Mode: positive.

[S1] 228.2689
106.040 ... 15;
110.072 ... 10;
116.144 ... 236 C7H18N+;
117.147 ... 21;
147.066 ... 37;
147.079 ... 15;
187.098 ... 36;
188.092 ... 16;
188.106 ... 75;
228.268 ... 1000 C15H34N+ precursor
Call: The ion is C15H34N+. Class: Organonitrogen compounds. Retention 634 s.

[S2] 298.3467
102.128 ... 18 C6H16N+;
186.222 ... 213 C12H28N+;
187.225 ... 34;
298.346 ... 1000 C20H44N+ precursor
Call: The ion is C20H44N+. Class: Organonitrogen compounds. Retention 634 s.

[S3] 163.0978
80.037 ... 54;
81.045 ... 425 C4H5N2+;
82.053 ... 362;
83.061 ... 114 C4H7N2+;
95.061 ... 147 C5H7N2+;
97.076 ... 122 C5H9N2+;
98.072 ... 59 C4H8N3+;
107.061 ... 57 C6H7N2+;
109.076 ... 38 C6H9N2+;
110.072 ... 42 C5H8N3+;
120.056 ... 56 C6H6N3+;
121.063 ... 94;
121.076 ... 102 C7H9N2+;
122.071 ... 900 C6H8N3+;
123.067 ... 62 C5H7N4+;
123.079 ... 352;
123.092 ... 44 C7H11N2+;
124.087 ... 62 C6H10N3+;
136.087 ... 386 C7H10N3+;
140.082 ... 146;
146.071 ... 48 C8H8N3+;
148.087 ... 56;
163.098 ... 1000 C8H11N4+ precursor
Call: The ion is C8H11N4+. Retention 635 s.

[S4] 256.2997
144.175 ... 147 C9H22N+;
145.178 ... 16;
186.221 ... 9 C12H28N+;
256.299 ... 1000 C17H38N+ precursor
Call: The ion is C17H38N+. Class: Organonitrogen compounds. Retention 637 s.

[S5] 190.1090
80.050 ... 190 C5H6N+;
81.045 ... 62 C4H5N2+;
83.061 ... 46 C4H7N2+;
95.061 ... 49 C5H7N2+;
107.061 ... 194 C6H7N2+;
108.056 ... 172 C5H6N3+;
109.076 ... 87 C6H9N2+;
110.072 ... 121 C5H8N3+;
111.080 ... 56;
122.071 ... 131 C6H8N3+;
124.087 ... 163 C6H10N3+;
134.071 ... 54 C7H8N3+;
136.087 ... 46 C7H10N3+;
148.087 ... 268 C8H10N3+;
149.082 ... 1000 C7H9N4+;
150.089 ... 128;
150.102 ... 81 C8H12N3+;
151.097 ... 71 C7H11N4+;
163.097 ... 99 C8H11N4+;
173.082 ... 105;
175.098 ... 58;
190.108 ... 355 C9H12N5+ precursor
Call: The ion is C9H12N5+. Retention 638 s.

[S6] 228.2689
106.040 ... 10;
110.071 ... 15;
116.143 ... 242 C7H18N+;
117.147 ... 21;
147.066 ... 32;
147.079 ... 15;
187.098 ... 36;
188.092 ... 16;
188.106 ... 71;
228.268 ... 1000 C15H34N+ precursor
Call: The ion is C15H34N+. Class: Organonitrogen compounds. Retention 640 s.

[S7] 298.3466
102.128 ... 18 C6H16N+;
186.222 ... 232 C12H28N+;
187.225 ... 32;
298.346 ... 1000 C20H44N+ precursor
Call: The ion is C20H44N+. Class: Organonitrogen compounds. Retention 640 s.

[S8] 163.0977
80.037 ... 59;
81.045 ... 445 C4H5N2+;
82.053 ... 409;
83.061 ... 110 C4H7N2+;
95.061 ... 157 C5H7N2+;
97.076 ... 125 C5H9N2+;
98.072 ... 59 C4H8N3+;
107.061 ... 59 C6H7N2+;
109.076 ... 40 C6H9N2+;
110.072 ... 49 C5H8N3+;
120.056 ... 67 C6H6N3+;
121.063 ... 91;
121.076 ... 96 C7H9N2+;
122.071 ... 952 C6H8N3+;
123.067 ... 63 C5H7N4+;
123.079 ... 364;
124.087 ... 73 C6H10N3+;
136.087 ... 388 C7H10N3+;
140.082 ... 160;
146.071 ... 48 C8H8N3+;
148.086 ... 65;
163.098 ... 1000 C8H11N4+ precursor
Call: The ion is C8H11N4+. Retention 641 s.

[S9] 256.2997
144.175 ... 143 C9H22N+;
145.178 ... 15;
186.221 ... 9 C12H28N+;
256.299 ... 1000 C17H38N+ precursor
Call: The ion is C17H38N+. Class: Organonitrogen compounds. Retention 643 s.

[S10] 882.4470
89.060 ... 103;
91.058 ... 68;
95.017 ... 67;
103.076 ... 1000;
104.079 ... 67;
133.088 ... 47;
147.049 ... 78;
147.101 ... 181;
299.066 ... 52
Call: No annotation. Retention 643 s.

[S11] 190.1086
80.050 ... 209 C5H6N+;
81.045 ... 66 C4H5N2+;
83.061 ... 50 C4H7N2+;
95.061 ... 52 C5H7N2+;
107.061 ... 204 C6H7N2+;
108.056 ... 169 C5H6N3+;
109.076 ... 101 C6H9N2+;
110.072 ... 126 C5H8N3+;
111.080 ... 51;
122.071 ... 124 C6H8N3+;
124.087 ... 159 C6H10N3+;
132.056 ... 44 C7H6N3+;
134.071 ... 57 C7H8N3+;
136.087 ... 48 C7H10N3+;
148.087 ... 270 C8H10N3+;
149.082 ... 1000 C7H9N4+;
150.089 ... 127;
150.102 ... 76 C8H12N3+;
151.097 ... 70 C7H11N4+;
163.098 ... 84 C8H11N4+;
173.082 ... 109;
175.098 ... 51;
190.108 ... 334 C9H12N5+ precursor
Call: The ion is C9H12N5+. Retention 644 s.

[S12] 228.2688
116.143 ... 262 C7H18N+;
117.147 ... 22;
147.066 ... 14;
187.098 ... 14;
188.105 ... 22;
228.268 ... 1000 C15H34N+ precursor
Call: The ion is C15H34N+. Class: Organonitrogen compounds. Retention 645 s.

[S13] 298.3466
102.128 ... 21 C6H16N+;
186.221 ... 225 C12H28N+;
187.225 ... 34;
298.346 ... 1000 C20H44N+ precursor
Call: The ion is C20H44N+. Class: Organonitrogen compounds. Retention 646 s.

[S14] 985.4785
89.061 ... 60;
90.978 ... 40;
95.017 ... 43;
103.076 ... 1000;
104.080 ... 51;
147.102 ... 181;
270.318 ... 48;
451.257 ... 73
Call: No annotation. Retention 647 s.

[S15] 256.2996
144.175 ... 138 C9H22N+;
145.178 ... 16;
186.221 ... 7 C12H28N+;
256.299 ... 1000 C17H38N+ precursor
Call: The ion is C17H38N+. Class: Organonitrogen compounds. Retention 648 s.

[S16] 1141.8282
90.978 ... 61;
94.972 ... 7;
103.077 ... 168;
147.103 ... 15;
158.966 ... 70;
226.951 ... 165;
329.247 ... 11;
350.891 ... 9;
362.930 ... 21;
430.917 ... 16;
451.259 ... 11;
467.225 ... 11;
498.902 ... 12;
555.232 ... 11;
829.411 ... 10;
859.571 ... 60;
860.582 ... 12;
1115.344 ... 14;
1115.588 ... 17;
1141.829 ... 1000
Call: No confident match or formula. Retention 649 s.

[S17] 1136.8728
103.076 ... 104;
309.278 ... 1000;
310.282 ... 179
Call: Not annotated. Retention 650 s.

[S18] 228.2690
90.977 ... 13;
116.144 ... 258 C7H18N+;
117.147 ... 21;
228.268 ... 1000 C15H34N+ precursor
Call: The ion is C15H34N+. Class: Organonitrogen compounds. Retention 651 s.

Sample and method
Species: Homo sapiens
MS platform: Q Exactive
Study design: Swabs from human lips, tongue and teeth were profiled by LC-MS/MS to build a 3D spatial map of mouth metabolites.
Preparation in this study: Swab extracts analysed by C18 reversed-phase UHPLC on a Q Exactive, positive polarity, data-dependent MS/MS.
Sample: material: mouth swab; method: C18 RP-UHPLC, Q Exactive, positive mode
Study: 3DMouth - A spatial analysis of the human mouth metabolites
